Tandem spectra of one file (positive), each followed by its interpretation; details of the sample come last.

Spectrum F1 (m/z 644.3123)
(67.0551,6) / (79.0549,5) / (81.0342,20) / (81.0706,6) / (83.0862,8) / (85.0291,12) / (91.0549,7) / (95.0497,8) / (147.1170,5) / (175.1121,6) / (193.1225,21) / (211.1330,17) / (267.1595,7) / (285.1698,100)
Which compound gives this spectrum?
Likely formula C27H46O16 ([M+NH4]+, ion C27H50NO16+). CE 27.5.
Peak formulas, by exact mass: 285.1698 C15H25O5+ | 267.1595 C15H23O4+ | 211.1330 C12H19O3+ | 193.1225 C12H17O2+ | 175.1121 C12H15O+ | 147.1170 C11H15+ | 95.0497 C6H7O+ | 91.0549 C7H7+ | 85.0291 C4H5O2+ | 83.0862 C6H11+ | 81.0706 C6H9+ | 81.0342 C5H5O+ | 79.0549 C6H7+ | 67.0551 C5H7+

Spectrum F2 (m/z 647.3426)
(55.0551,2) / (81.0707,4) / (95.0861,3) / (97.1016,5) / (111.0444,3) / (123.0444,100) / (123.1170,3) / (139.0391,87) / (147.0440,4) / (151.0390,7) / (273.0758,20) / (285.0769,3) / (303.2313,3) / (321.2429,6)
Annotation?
The ion is C35H51O11+. Likely class: Flavonoids. CE 27.5.
Peak formulas, by exact mass: 321.2429 C20H33O3+ | 273.0758 C15H13O5+ | 151.0390 C8H7O3+ | 147.0440 C9H7O2+ | 139.0391 C7H7O3+ | 123.0444 C7H7O2+ | 97.1016 C7H13+

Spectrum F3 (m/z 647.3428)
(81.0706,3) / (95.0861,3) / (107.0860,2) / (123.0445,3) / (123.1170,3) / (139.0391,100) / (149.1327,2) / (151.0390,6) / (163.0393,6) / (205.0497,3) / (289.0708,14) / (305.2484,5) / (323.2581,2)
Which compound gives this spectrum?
The ion is C35H51O11+. CE 27.5.
Peak formulas, by exact mass: 305.2484 C20H33O2+ | 289.0708 C15H13O6+ | 163.0393 C9H7O3+ | 151.0390 C8H7O3+ | 139.0391 C7H7O3+

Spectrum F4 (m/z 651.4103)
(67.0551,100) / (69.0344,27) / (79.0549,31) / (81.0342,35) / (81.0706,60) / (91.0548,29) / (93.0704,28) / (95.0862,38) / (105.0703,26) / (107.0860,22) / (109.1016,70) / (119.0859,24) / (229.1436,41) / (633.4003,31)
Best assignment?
The ion is C36H59O10+. CE 27.5.
Peak formulas, by exact mass: 633.4003 C36H57O9+ | 229.1436 C12H21O4+ | 119.0859 C9H11+ | 109.1016 C8H13+ | 107.0860 C8H11+ | 105.0703 C8H9+ | 95.0862 C7H11+ | 93.0704 C7H9+ | 91.0548 C7H7+ | 81.0706 C6H9+ | 81.0342 C5H5O+ | 79.0549 C6H7+ | 69.0344 C4H5O+ | 67.0551 C5H7+

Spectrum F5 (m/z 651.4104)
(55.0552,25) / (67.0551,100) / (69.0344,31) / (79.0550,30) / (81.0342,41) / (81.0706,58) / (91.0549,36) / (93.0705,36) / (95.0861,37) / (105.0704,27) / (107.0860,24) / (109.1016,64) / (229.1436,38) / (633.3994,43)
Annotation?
The ion is C36H59O10+. CE 27.5.
Peak formulas, by exact mass: 633.3994 C36H57O9+ | 229.1436 C12H21O4+ | 109.1016 C8H13+ | 107.0860 C8H11+ | 105.0704 C8H9+ | 95.0861 C7H11+ | 93.0705 C7H9+ | 91.0549 C7H7+ | 81.0706 C6H9+ | 81.0342 C5H5O+ | 79.0550 C6H7+ | 69.0344 C4H5O+ | 67.0551 C5H7+ | 55.0552 C4H7+

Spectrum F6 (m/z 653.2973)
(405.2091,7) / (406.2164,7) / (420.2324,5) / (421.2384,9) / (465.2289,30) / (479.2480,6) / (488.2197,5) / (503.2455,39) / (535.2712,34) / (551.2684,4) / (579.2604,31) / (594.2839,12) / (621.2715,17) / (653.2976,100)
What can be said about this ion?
Likely formula C37H40N4O7 ([M+H]+, ion C37H41N4O7+). Likely class: Tetrapyrroles and derivatives. CE 27.5.
Possible structures for C37H40N4O7 [M+H]+ (probability): 0.30 C=Cc1c(C)c2cc3nc(c4c5nc(cc6[nH]c(cc1[nH]2)c(C)c6CC)C(C)=C5C(=O)OC4(OC)C(=O)OC)C(CCC(=O)OC)C3C | 0.24 C=Cc1c2[nH]c(c1C)C=C1N=C(C(=C(O)C(=O)OC)C3=NC(=CC4=NC(=C2)C(C)=C4CC)C(C)=C3C(=O)OC)C(CCC(=O)OC)C1C | 0.03 CCC1=C(C=O)c2cc3[nH]c(cc4nc(c5c6[nH]c(cc1n2)c(C)c6C(=O)C5(OC)C(=O)OC)C(CCC(=O)OC)C4C)c(C)c3CC (in silico) | 0.43 none of these
Peak formulas, by exact mass: 653.2976 C37H41N4O7+ (precursor) | 621.2715 C36H37N4O6+ | 594.2839 C35H38N4O5+• | 579.2604 C34H35N4O5+ | 503.2455 C32H31N4O2+ | 488.2197 C28H30N3O5+ | 479.2480 C35H31N2+ | 420.2324 C30H30NO+ | 406.2164 C29H28NO+

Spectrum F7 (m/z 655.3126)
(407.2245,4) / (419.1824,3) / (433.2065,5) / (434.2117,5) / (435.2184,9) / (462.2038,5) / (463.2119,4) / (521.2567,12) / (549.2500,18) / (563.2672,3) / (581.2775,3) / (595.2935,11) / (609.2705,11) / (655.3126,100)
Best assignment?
Likely formula C37H42N4O7 ([M+H]+, ion C37H43N4O7+). Likely class: Tetrapyrroles and derivatives. CE 27.5.
Peak formulas, by exact mass: 655.3126 C37H43N4O7+ (precursor) | 609.2705 C35H37N4O6+ | 595.2935 C35H39N4O5+ | 581.2775 C34H37N4O5+ | 563.2672 C34H35N4O4+ | 549.2500 C33H33N4O4+ | 521.2567 C32H33N4O3+ | 463.2119 C28H31O6+ | 462.2038 C26H28N3O5+ | 434.2117 C30H28NO2+ | 419.1824 C21H27N2O7+ | 407.2245 C27H27N4+

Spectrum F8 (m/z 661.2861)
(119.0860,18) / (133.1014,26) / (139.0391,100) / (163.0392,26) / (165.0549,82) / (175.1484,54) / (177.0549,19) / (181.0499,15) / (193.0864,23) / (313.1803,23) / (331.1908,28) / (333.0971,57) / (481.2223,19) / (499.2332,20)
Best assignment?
The ion is C34H45O13+. CE 27.5.
Peak formulas, by exact mass: 499.2332 C28H35O8+ | 481.2223 C28H33O7+ | 333.0971 C17H17O7+ | 331.1908 C20H27O4+ | 313.1803 C20H25O3+ | 193.0864 C11H13O3+ | 181.0499 C9H9O4+ | 177.0549 C10H9O3+ | 175.1484 C13H19+ | 165.0549 C9H9O3+ | 163.0392 C9H7O3+ | 139.0391 C7H7O3+ | 133.1014 C10H13+ | 119.0860 C9H11+

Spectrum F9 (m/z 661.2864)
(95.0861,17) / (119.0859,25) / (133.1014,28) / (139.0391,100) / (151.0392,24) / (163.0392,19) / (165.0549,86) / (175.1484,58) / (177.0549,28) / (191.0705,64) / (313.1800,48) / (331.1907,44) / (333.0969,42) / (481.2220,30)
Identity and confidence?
The ion is C34H45O13+. CE 27.5.
Peak formulas, by exact mass: 481.2220 C28H33O7+ | 333.0969 C17H17O7+ | 331.1907 C20H27O4+ | 313.1800 C20H25O3+ | 191.0705 C11H11O3+ | 177.0549 C10H9O3+ | 175.1484 C13H19+ | 165.0549 C9H9O3+ | 163.0392 C9H7O3+ | 151.0392 C8H7O3+ | 139.0391 C7H7O3+ | 133.1014 C10H13+ | 119.0859 C9H11+ | 95.0861 C7H11+

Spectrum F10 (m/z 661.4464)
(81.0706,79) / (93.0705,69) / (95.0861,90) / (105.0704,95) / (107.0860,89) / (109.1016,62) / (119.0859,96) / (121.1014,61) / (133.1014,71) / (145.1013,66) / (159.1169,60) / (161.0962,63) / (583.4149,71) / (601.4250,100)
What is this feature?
Ion formula probably C42H61O6+. CE 27.5.
Possible structures for C42H60O6 [M+H]+ (probability): 0.20 CC(=O)OC1CC(C)(C)C(=CCC(C)=CC=CC(C)=CC=CC=C(C)C=CC=C(C)C(=O)CC23OC2(C)CC(O)CC3(C)C)C(C)(O)C1 | 0.80 none of these
Peak formulas, by exact mass: 601.4250 C40H57O4+ | 583.4149 C40H55O3+ | 161.0962 C11H13O+ | 159.1169 C12H15+ | 145.1013 C11H13+ | 133.1014 C10H13+ | 121.1014 C9H13+ | 119.0859 C9H11+ | 109.1016 C8H13+ | 107.0860 C8H11+ | 105.0704 C8H9+ | 95.0861 C7H11+ | 93.0705 C7H9+ | 81.0706 C6H9+

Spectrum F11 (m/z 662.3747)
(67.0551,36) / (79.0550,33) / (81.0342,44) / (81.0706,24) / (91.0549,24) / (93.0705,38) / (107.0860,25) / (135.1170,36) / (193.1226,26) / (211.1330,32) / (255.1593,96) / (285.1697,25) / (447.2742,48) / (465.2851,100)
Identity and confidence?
Likely formula C32H52O13 ([M+NH4]+, ion C32H56NO13+). CE 27.5.
Peak formulas, by exact mass: 465.2851 C26H41O7+ | 285.1697 C15H25O5+ | 255.1593 C14H23O4+ | 211.1330 C12H19O3+ | 193.1226 C12H17O2+ | 135.1170 C10H15+ | 107.0860 C8H11+ | 93.0705 C7H9+ | 91.0549 C7H7+ | 81.0706 C6H9+ | 81.0342 C5H5O+ | 79.0550 C6H7+ | 67.0551 C5H7+

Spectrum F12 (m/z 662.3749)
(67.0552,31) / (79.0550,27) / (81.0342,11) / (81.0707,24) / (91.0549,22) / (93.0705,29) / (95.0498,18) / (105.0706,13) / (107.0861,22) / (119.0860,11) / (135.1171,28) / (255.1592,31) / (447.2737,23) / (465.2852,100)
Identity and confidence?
Likely formula C32H52O13 ([M+NH4]+, ion C32H56NO13+). CE 27.5.
Peak formulas, by exact mass: 465.2852 C26H41O7+ | 255.1592 C14H23O4+ | 135.1171 C10H15+ | 119.0860 C9H11+ | 107.0861 C8H11+ | 105.0706 C8H9+ | 95.0498 C6H7O+ | 93.0705 C7H9+ | 91.0549 C7H7+ | 81.0707 C6H9+ | 81.0342 C5H5O+ | 79.0550 C6H7+ | 67.0552 C5H7+

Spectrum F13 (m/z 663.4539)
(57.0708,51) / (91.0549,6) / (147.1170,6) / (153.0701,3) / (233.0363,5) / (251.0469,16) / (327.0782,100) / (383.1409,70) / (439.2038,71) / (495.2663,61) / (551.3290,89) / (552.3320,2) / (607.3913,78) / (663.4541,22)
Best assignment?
Formula C42H63O4P, ion [M+H]+. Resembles Tris(2,4-di-tert-butylphenyl)phosphate (CC(C)(C)c1ccc(OP(=O)(Oc2ccc(C(C)(C)C)cc2C(C)(C)C)Oc2ccc(C(C)(C)C)cc2C(C)(C)C)c(C(C)(C)C)c1) but not peak for peak; possibly an isomer. Belongs to Organic phosphoric acids and derivatives. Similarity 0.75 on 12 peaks. CE 27.5.
Peak formulas, by exact mass: 663.4541 C42H64O4P+ (precursor) | 607.3913 C38H56O4P+ | 551.3290 C34H48O4P+ | 495.2663 C30H40O4P+ | 439.2038 C26H32O4P+ | 383.1409 C22H24O4P+ | 327.0782 C18H16O4P+

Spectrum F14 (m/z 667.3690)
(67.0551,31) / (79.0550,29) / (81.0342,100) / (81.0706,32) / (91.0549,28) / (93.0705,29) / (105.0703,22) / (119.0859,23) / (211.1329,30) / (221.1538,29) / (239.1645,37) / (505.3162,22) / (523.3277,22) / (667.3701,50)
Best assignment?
The ion is C35H55O12+. CE 27.5.
Peak formulas, by exact mass: 667.3701 C35H55O12+ (precursor) | 523.3277 C29H47O8+ | 505.3162 C29H45O7+ | 239.1645 C14H23O3+ | 221.1538 C14H21O2+ | 211.1329 C12H19O3+ | 119.0859 C9H11+ | 105.0703 C8H9+ | 93.0705 C7H9+ | 91.0549 C7H7+ | 81.0706 C6H9+ | 81.0342 C5H5O+ | 79.0550 C6H7+ | 67.0551 C5H7+

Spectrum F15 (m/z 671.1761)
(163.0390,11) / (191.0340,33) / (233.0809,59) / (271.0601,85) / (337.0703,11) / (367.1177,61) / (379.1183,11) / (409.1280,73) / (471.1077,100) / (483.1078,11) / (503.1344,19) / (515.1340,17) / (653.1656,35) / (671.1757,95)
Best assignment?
Likely formula C36H30O13 ([M+H]+, ion C36H31O13+). CE 27.5.
Peak formulas, by exact mass: 671.1757 C36H31O13+ (precursor) | 653.1656 C36H29O12+ | 515.1340 C29H23O9+ | 503.1344 C28H23O9+ | 483.1078 C28H19O8+ | 471.1077 C27H19O8+ | 409.1280 C23H21O7+ | 379.1183 C22H19O6+ | 367.1177 C21H19O6+ | 337.0703 C19H13O6+ | 271.0601 C15H11O5+ | 233.0809 C13H13O4+ | 191.0340 C10H7O4+ | 163.0390 C9H7O3+

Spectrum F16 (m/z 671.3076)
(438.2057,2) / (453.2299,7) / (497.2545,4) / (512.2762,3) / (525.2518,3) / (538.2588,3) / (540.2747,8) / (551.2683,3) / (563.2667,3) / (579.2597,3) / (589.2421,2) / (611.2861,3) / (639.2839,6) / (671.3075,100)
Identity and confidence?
Likely formula C37H42N4O8 ([M+H]+, ion C37H43N4O8+). Likely class: Tetrapyrroles and derivatives. CE 27.5.
Possible structures for C37H42N4O8 [M+H]+ (probability): 0.10 CCC1c2cc3[nH]c(c(C(=O)C(=O)OC)c4nc(cc5[nH]c(cc(n2)C1C)c(C(C)=O)c5C)C(C)C4CCC(=O)OC)c(C(=O)OC)c3C | 0.90 none of these
Peak formulas, by exact mass: 671.3075 C37H43N4O8+ (precursor) | 639.2839 C36H39N4O7+ | 611.2861 C35H39N4O6+ | 589.2421 C32H35N3O8+• | 579.2597 C34H35N4O5+ | 551.2683 C35H37NO5+• | 540.2747 C34H38NO5+ | 538.2588 C34H36NO5+ | 512.2762 C28H38N3O6+ | 453.2299 C28H29N4O2+

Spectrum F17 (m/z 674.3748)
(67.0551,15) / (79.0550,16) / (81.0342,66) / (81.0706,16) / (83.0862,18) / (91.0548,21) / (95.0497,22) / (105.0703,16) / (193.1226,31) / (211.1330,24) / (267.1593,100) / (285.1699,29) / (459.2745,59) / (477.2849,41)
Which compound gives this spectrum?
Likely formula C33H52O13 ([M+NH4]+, ion C33H56NO13+). CE 27.5.
Peak formulas, by exact mass: 477.2849 C27H41O7+ | 285.1699 C15H25O5+ | 267.1593 C15H23O4+ | 211.1330 C12H19O3+ | 193.1226 C12H17O2+ | 105.0703 C8H9+ | 95.0497 C6H7O+ | 91.0548 C7H7+ | 83.0862 C6H11+ | 81.0706 C6H9+ | 81.0342 C5H5O+ | 79.0550 C6H7+ | 67.0551 C5H7+

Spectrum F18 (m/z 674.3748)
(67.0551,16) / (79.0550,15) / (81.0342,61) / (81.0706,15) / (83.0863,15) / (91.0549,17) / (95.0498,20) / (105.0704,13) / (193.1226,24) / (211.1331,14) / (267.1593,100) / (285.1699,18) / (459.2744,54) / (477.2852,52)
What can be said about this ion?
Likely formula C33H52O13 ([M+NH4]+, ion C33H56NO13+). CE 27.5.
Peak formulas, by exact mass: 477.2852 C27H41O7+ | 285.1699 C15H25O5+ | 267.1593 C15H23O4+ | 211.1331 C12H19O3+ | 193.1226 C12H17O2+ | 105.0704 C8H9+ | 95.0498 C6H7O+ | 91.0549 C7H7+ | 83.0863 C6H11+ | 81.0706 C6H9+ | 81.0342 C5H5O+ | 79.0550 C6H7+ | 67.0551 C5H7+

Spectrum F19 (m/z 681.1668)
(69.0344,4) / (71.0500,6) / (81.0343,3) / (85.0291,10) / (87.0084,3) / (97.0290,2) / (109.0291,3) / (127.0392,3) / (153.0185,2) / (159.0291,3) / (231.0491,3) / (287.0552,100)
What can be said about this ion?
The ion is C30H33O18+. Likely class: Flavonoids. CE 27.5.
Peak formulas, by exact mass: 287.0552 C15H11O6+ | 85.0291 C4H5O2+ | 71.0500 C4H7O+

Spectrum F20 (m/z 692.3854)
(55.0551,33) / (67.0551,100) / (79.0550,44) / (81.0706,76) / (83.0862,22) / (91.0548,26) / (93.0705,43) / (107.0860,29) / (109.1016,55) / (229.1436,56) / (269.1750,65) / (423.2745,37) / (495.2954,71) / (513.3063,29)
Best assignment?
Likely formula C33H54O14 ([M+NH4]+, ion C33H58NO14+). CE 27.5.
Peak formulas, by exact mass: 513.3063 C27H45O9+ | 495.2954 C27H43O8+ | 423.2745 C24H39O6+ | 269.1750 C15H25O4+ | 229.1436 C12H21O4+ | 109.1016 C8H13+ | 107.0860 C8H11+ | 93.0705 C7H9+ | 91.0548 C7H7+ | 83.0862 C6H11+ | 81.0706 C6H9+ | 79.0550 C6H7+ | 67.0551 C5H7+ | 55.0551 C4H7+

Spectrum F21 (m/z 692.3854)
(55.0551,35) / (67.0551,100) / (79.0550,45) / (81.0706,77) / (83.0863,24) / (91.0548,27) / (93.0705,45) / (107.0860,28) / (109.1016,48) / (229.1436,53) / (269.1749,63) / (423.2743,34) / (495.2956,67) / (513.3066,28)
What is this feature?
Likely formula C33H54O14 ([M+NH4]+, ion C33H58NO14+). CE 27.5.
Peak formulas, by exact mass: 513.3066 C27H45O9+ | 495.2956 C27H43O8+ | 423.2743 C24H39O6+ | 269.1749 C15H25O4+ | 229.1436 C12H21O4+ | 109.1016 C8H13+ | 107.0860 C8H11+ | 93.0705 C7H9+ | 91.0548 C7H7+ | 83.0863 C6H11+ | 81.0706 C6H9+ | 79.0550 C6H7+ | 67.0551 C5H7+ | 55.0551 C4H7+

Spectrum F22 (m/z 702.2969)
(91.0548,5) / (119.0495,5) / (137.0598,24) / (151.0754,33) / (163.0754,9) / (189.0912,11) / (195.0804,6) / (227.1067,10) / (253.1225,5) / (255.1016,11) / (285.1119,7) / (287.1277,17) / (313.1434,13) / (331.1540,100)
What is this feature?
Likely formula C32H44O16 ([M+NH4]+, ion C32H48NO16+). Likely class: 2-arylbenzofuran flavonoids. CE 27.5.
Peak formulas, by exact mass: 331.1540 C19H23O5+ | 313.1434 C19H21O4+ | 287.1277 C17H19O4+ | 285.1119 C17H17O4+ | 255.1016 C16H15O3+ | 253.1225 C17H17O2+ | 227.1067 C15H15O2+ | 195.0804 C14H11O+ | 189.0912 C12H13O2+ | 163.0754 C10H11O2+ | 151.0754 C9H11O2+ | 137.0598 C8H9O2+ | 119.0495 C8H7O+ | 91.0548 C7H7+

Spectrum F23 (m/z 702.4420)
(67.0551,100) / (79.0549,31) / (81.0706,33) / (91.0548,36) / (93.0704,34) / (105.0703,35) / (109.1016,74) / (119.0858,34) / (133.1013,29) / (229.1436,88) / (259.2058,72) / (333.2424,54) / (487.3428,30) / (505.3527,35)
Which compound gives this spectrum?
Likely formula C36H60O12 ([M+NH4]+, ion C36H64NO12+). CE 27.5.
Peak formulas, by exact mass: 505.3527 C30H49O6+ | 333.2424 C21H33O3+ | 259.2058 C18H27O+ | 229.1436 C12H21O4+ | 133.1013 C10H13+ | 119.0858 C9H11+ | 109.1016 C8H13+ | 105.0703 C8H9+ | 93.0704 C7H9+ | 91.0548 C7H7+ | 81.0706 C6H9+ | 79.0549 C6H7+ | 67.0551 C5H7+

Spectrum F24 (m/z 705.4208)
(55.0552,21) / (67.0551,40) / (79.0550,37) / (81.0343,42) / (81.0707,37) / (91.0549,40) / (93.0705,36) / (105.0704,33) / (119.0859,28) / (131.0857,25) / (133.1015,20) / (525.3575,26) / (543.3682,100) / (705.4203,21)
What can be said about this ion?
The ion is C39H61O11+. CE 27.5.
Peak formulas, by exact mass: 705.4203 C39H61O11+ (precursor) | 543.3682 C33H51O6+ | 525.3575 C33H49O5+ | 133.1015 C10H13+ | 131.0857 C10H11+ | 119.0859 C9H11+ | 105.0704 C8H9+ | 93.0705 C7H9+ | 91.0549 C7H7+ | 81.0707 C6H9+ | 81.0343 C5H5O+ | 79.0550 C6H7+ | 67.0551 C5H7+ | 55.0552 C4H7+

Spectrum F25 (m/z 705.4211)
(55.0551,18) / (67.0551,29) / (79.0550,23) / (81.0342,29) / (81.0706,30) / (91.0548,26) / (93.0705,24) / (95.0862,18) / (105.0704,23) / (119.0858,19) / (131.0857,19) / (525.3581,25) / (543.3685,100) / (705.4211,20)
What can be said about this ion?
The ion is C39H61O11+. CE 27.5.
Peak formulas, by exact mass: 705.4211 C39H61O11+ (precursor) | 543.3685 C33H51O6+ | 525.3581 C33H49O5+ | 131.0857 C10H11+ | 119.0858 C9H11+ | 105.0704 C8H9+ | 95.0862 C7H11+ | 93.0705 C7H9+ | 91.0548 C7H7+ | 81.0706 C6H9+ | 81.0342 C5H5O+ | 79.0550 C6H7+ | 67.0551 C5H7+ | 55.0551 C4H7+

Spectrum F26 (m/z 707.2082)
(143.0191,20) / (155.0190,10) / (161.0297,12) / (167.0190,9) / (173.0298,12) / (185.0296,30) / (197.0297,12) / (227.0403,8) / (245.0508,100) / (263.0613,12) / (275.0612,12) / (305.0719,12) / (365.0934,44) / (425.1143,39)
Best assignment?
Not annotated. CE 27.5.

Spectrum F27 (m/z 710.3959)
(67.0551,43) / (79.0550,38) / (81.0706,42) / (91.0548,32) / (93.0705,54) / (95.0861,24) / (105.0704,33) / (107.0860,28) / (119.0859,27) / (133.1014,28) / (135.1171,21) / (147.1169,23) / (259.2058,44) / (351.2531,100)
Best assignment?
Likely formula C33H56O15 ([M+NH4]+, ion C33H60NO15+). CE 27.5.
Peak formulas, by exact mass: 351.2531 C21H35O4+ | 259.2058 C18H27O+ | 147.1169 C11H15+ | 135.1171 C10H15+ | 133.1014 C10H13+ | 119.0859 C9H11+ | 107.0860 C8H11+ | 105.0704 C8H9+ | 95.0861 C7H11+ | 93.0705 C7H9+ | 91.0548 C7H7+ | 81.0706 C6H9+ | 79.0550 C6H7+ | 67.0551 C5H7+

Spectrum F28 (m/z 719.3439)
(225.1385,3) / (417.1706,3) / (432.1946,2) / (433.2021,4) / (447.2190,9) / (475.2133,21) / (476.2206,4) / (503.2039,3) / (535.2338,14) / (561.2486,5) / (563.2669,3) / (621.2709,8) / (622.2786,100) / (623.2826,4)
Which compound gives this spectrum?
Unassigned. CE 27.5.

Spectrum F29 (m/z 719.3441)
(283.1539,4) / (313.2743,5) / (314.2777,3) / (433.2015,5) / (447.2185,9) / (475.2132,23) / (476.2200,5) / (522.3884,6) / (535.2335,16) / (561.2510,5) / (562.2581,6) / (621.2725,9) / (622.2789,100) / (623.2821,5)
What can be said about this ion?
No annotation. CE 27.5.

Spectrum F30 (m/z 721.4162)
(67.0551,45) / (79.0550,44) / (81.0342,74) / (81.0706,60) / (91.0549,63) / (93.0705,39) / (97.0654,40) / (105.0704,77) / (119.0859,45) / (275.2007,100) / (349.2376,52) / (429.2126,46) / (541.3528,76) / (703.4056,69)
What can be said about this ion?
Likely formula C39H60O12 ([M+H]+, ion C39H61O12+). CE 27.5.
Peak formulas, by exact mass: 703.4056 C39H59O11+ | 541.3528 C33H49O6+ | 429.2126 C21H33O9+ | 349.2376 C21H33O4+ | 275.2007 C18H27O2+ | 119.0859 C9H11+ | 105.0704 C8H9+ | 97.0654 C6H9O+ | 93.0705 C7H9+ | 91.0549 C7H7+ | 81.0706 C6H9+ | 81.0342 C5H5O+ | 79.0550 C6H7+ | 67.0551 C5H7+

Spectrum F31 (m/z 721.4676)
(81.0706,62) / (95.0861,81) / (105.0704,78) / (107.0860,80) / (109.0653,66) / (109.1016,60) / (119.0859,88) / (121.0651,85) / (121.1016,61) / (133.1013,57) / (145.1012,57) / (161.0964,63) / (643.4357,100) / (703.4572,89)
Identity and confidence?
The ion is C44H65O8+. Likely class: Prenol lipids. CE 27.5.
Peak formulas, by exact mass: 703.4572 C44H63O7+ | 643.4357 C42H59O5+ | 161.0964 C11H13O+ | 145.1012 C11H13+ | 133.1013 C10H13+ | 121.1016 C9H13+ | 121.0651 C8H9O+ | 119.0859 C9H11+ | 109.1016 C8H13+ | 109.0653 C7H9O+ | 107.0860 C8H11+ | 105.0704 C8H9+ | 95.0861 C7H11+ | 81.0706 C6H9+

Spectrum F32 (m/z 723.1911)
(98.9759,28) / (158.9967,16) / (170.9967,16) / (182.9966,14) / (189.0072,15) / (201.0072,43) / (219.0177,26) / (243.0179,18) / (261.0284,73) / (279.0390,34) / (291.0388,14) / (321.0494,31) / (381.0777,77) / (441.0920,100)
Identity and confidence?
No confident match or formula. CE 27.5.

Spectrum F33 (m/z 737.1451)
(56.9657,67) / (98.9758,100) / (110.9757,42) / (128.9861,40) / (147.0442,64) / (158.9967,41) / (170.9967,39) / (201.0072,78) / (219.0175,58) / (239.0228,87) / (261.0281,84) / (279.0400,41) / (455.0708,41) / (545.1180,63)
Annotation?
No confident match or formula. CE 27.5.

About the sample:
Species named by the depositors: Biancaea decapetala
Mass spectrometer: Q Exactive
Title: Reference metabolome of Biancaea decapetala, several tissues, redundant spectra removed
